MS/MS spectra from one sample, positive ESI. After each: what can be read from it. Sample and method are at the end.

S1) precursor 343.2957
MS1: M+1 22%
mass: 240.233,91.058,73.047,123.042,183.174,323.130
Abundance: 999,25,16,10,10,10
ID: Ion formula C19H39N2O3+; adduct and structure open. Confidence 1.00. Observed at 0.2 min.
Fragment ions: 240.233 = C15H30NO+

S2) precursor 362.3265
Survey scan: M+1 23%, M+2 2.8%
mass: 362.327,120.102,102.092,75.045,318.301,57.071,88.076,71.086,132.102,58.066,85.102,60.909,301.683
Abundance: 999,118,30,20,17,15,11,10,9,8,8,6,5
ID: Ion formula C20H44NO4+; adduct and structure open. Confidence 1.00. Observed at 0.2 min.
Fragment ions: 57.071 = C4H9+ | 58.066 = C3H8N+ | 71.086 = C5H11+ | 75.045 = C3H7O2+ | 85.102 = C6H13+ | 88.076 = C4H10NO+ | 102.092 = C5H12NO+ | 120.102 = C5H14NO2+ | 132.102 = C6H14NO2+ | 318.301 = C18H40NO3+ (loss of C2H4O) | 362.327 = C20H44NO4+ precursor

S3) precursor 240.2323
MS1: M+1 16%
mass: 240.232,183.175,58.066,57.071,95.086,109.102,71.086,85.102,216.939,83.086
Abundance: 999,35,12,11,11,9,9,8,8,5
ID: Ion formula C15H30NO+; adduct and structure open. Confidence 1.00. Observed at 0.3 min.
Fragment ions: 57.071 = C4H9+ | 58.066 = C3H8N+ | 71.086 = C5H11+ | 83.086 = C6H11+ | 85.102 = C6H13+ | 95.086 = C7H11+ | 109.102 = C8H13+ | 183.175 = C12H23O+ (loss of C3H7N) | 240.232 = C15H30NO+ precursor

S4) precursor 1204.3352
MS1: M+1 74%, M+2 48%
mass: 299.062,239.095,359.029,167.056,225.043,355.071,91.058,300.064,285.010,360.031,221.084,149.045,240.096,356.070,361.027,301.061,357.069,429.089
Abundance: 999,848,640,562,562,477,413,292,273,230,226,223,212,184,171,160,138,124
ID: No confident match or formula. Observed at 0.3 min.

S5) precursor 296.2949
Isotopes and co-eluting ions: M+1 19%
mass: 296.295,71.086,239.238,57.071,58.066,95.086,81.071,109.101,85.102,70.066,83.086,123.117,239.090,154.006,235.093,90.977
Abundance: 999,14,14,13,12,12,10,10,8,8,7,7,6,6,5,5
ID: Ion formula C19H38NO+; adduct and structure open. Confidence 0.94. Observed at 0.6 min.
Fragment ions: 57.071 = C4H9+ | 58.066 = C3H8N+ | 70.066 = C4H8N+ | 71.086 = C5H11+ | 81.071 = C6H9+ | 83.086 = C6H11+ | 85.102 = C6H13+ | 95.086 = C7H11+ | 109.101 = C8H13+ | 123.117 = C9H15+ | 239.238 = C16H31O+ (loss of C3H7N) | 296.295 = C19H38NO+ precursor
Chance of each structure: 0.06 R-Palmitoyl-(2-methyl) Ethanolamide, CCCCCCCCCCCCCCCC(=O)NCC(C)O as [M+H-H2O]+ | 0.05 N-cyclopropylhexadecanamide, CCCCCCCCCCCCCCCC(=O)NC1CC1 as [M+H]+ | 0.89 none of these

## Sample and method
Source: Danio rerio
MS platform: Thermo Q Exactive HF-X Orbitrap
This injection: material: muscle; genotype: wild type; method: reversed phase C18, positive/negative switching, lipidomics; time: 4 weeks; chromatography: Reversed phase; ACQUITY UPLC BEH C18 (100 x 2.1mm,1.7um)
Study: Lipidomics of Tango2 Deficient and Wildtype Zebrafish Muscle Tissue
